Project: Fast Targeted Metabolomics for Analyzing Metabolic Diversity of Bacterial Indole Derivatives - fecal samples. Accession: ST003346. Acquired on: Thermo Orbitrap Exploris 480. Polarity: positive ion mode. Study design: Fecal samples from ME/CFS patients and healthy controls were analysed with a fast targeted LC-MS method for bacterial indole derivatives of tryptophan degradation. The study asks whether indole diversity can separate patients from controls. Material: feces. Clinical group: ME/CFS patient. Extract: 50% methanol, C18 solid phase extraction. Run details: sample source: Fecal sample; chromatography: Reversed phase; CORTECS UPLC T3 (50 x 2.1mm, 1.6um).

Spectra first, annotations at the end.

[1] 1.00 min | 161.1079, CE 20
strong (>30%): 144.0814 [C10H10N+ (loss of NH3)] 161.1080 [C10H13N2+ precursor]
medium (5-30%): 44.0496 [C2H6N+] 101.0600 113.0713 116.0710
weak (<5%): 105.0702 [C8H9+ (loss of C2H4N2)] 133.0656 134.0970 [C9H12N+ (loss of HCN)] 143.0903
[2] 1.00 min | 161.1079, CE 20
strong (>30%): 144.0813 [C10H10N+ (loss of NH3)] 161.1080 [C10H13N2+ precursor]
medium (5-30%): 44.0497 [C2H6N+] 101.0601 105.0703 [C8H9+ (loss of C2H4N2)] 113.0713 116.0709 133.0650 133.1016 134.0970 [C9H12N+ (loss of HCN)]
[3] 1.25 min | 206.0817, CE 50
strong (>30%): 76.0759 106.0654 [C7H8N+] 120.0812 [C8H10N+ (loss of C3H2O3)] 136.0764 [C8H10NO+ (loss of C3H2O2)] 160.0763 [C10H10NO+ (loss of CH2O2)] 162.0921 [C10H12NO+ (loss of CO2)] 164.0713 [C9H10NO2+ (loss of C2H2O)] 178.0865 [C10H12NO2+ (loss of CO)] 188.0346 206.0825 [C11H12NO3+ precursor]
[4] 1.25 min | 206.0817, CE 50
strong (>30%): 76.0760 106.0657 [C7H8N+] 120.0813 [C8H10N+ (loss of C3H2O3)] 160.0766 [C10H10NO+ (loss of CH2O2)] 160.1124 162.0919 [C10H12NO+ (loss of CO2)] 178.0871 [C10H12NO2+ (loss of CO)] 178.1236 188.1079 206.0821 [C11H12NO3+ precursor]
[5] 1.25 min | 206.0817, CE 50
strong (>30%): 76.0760 120.0812 [C8H10N+ (loss of C3H2O3)] 132.0815 [C9H10N+ (loss of C2H2O3)] 160.0764 [C10H10NO+ (loss of CH2O2)] 160.1129 162.0919 [C10H12NO+ (loss of CO2)] 178.0870 [C10H12NO2+ (loss of CO)] 178.1236 188.0353 206.0825 [C11H12NO3+ precursor]
[6] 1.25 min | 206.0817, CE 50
strong (>30%): 76.0760 120.0814 [C8H10N+ (loss of C3H2O3)] 132.0813 [C9H10N+ (loss of C2H2O3)] 160.0764 [C10H10NO+ (loss of CH2O2)] 160.1127 162.0921 [C10H12NO+ (loss of CO2)] 164.0714 [C9H10NO2+ (loss of C2H2O)] 178.0870 [C10H12NO2+ (loss of CO)] 188.0352 206.0822 [C11H12NO3+ precursor]
[7] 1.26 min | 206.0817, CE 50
strong (>30%): 76.0759 106.0654 [C7H8N+] 120.0812 [C8H10N+ (loss of C3H2O3)] 146.0241 160.0763 [C10H10NO+ (loss of CH2O2)] 160.1129 162.0921 [C10H12NO+ (loss of CO2)] 178.0869 [C10H12NO2+ (loss of CO)] 188.1076 206.0823 [C11H12NO3+ precursor]
[8] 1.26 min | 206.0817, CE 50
strong (>30%): 76.0759 120.0812 [C8H10N+ (loss of C3H2O3)] 146.0242 160.0763 [C10H10NO+ (loss of CH2O2)] 160.1129 162.0920 [C10H12NO+ (loss of CO2)] 178.0868 [C10H12NO2+ (loss of CO)] 206.0824 [C11H12NO3+ precursor]
medium (5-30%): 146.0608 [C9H8NO+ (loss of C2H4O2)] 188.0718 [C11H10NO2+ (loss of H2O)]
[9] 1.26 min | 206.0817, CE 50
strong (>30%): 76.0760 120.0813 [C8H10N+ (loss of C3H2O3)] 132.0812 [C9H10N+ (loss of C2H2O3)] 146.0241 160.0763 [C10H10NO+ (loss of CH2O2)] 162.0921 [C10H12NO+ (loss of CO2)] 178.0866 [C10H12NO2+ (loss of CO)] 206.0824 [C11H12NO3+ precursor]
medium (5-30%): 160.1128 188.0709 [C11H10NO2+ (loss of H2O)]
[10] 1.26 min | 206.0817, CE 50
strong (>30%): 76.0760 120.0811 [C8H10N+ (loss of C3H2O3)] 146.0242 160.0763 [C10H10NO+ (loss of CH2O2)] 162.0922 [C10H12NO+ (loss of CO2)] 178.0868 [C10H12NO2+ (loss of CO)] 206.0821 [C11H12NO3+ precursor]
medium (5-30%): 146.0605 [C9H8NO+ (loss of C2H4O2)] 164.0718 [C9H10NO2+ (loss of C2H2O)] 188.0710 [C11H10NO2+ (loss of H2O)]
[11] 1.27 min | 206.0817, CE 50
strong (>30%): 76.0759 120.0813 [C8H10N+ (loss of C3H2O3)] 121.0844 132.0814 [C9H10N+ (loss of C2H2O3)] 146.0242 160.0764 [C10H10NO+ (loss of CH2O2)] 162.0921 [C10H12NO+ (loss of CO2)] 178.0869 [C10H12NO2+ (loss of CO)] 188.0711 [C11H10NO2+ (loss of H2O)] 206.0821 [C11H12NO3+ precursor]
[12] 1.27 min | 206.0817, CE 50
strong (>30%): 76.0760 120.0812 [C8H10N+ (loss of C3H2O3)] 122.0605 [C7H8NO+ (loss of C4H4O2)] 132.0815 [C9H10N+ (loss of C2H2O3)] 146.0242 160.0764 [C10H10NO+ (loss of CH2O2)] 162.0918 [C10H12NO+ (loss of CO2)] 178.0869 [C10H12NO2+ (loss of CO)] 188.0714 [C11H10NO2+ (loss of H2O)] 206.0822 [C11H12NO3+ precursor]

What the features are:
1 (161.1079): Ion formula C10H13N2+; adduct and structure open.
Possible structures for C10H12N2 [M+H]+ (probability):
Tryptamine, NCCc1c[nH]c2ccccc12 (20%)
Anatabine, C1=CCC(c2cccnc2)NC1 (4%)
5,12-diazatricyclo[7.2.1.02,7]dodeca-2(7),3,5-triene, c1cc2c(cn1)CC1CCC2N1 (4%)
none of these (72%)
2 (161.1079): Likely formula C10H12N2 ([M+H]+, ion C10H13N2+). Estimated probability 0.77.
3 (206.0817): Ion formula C11H12NO3+; adduct and structure open.
4 (206.0817): Likely formula C11H11NO3 ([M+H]+, ion C11H12NO3+).
5 (206.0817): Likely formula C11H11NO3 ([M+H]+, ion C11H12NO3+). Estimated probability 0.82.
6 (206.0817): Likely formula C11H11NO3 ([M+H]+, ion C11H12NO3+). Estimated probability 0.76.
7 (206.0817): Ion formula C11H12NO3+; adduct and structure open. Estimated probability 0.99.
8 (206.0817): Ion formula C11H12NO3+; adduct and structure open.
9 (206.0817): Ion formula C11H12NO3+; adduct and structure open.
10 (206.0817): Ion formula C11H12NO3+; adduct and structure open. Estimated probability 1.00.
11 (206.0817): Ion formula C11H12NO3+; adduct and structure open. Estimated probability 1.00.
12 (206.0817): Ion formula C11H12NO3+; adduct and structure open. Estimated probability 0.99.
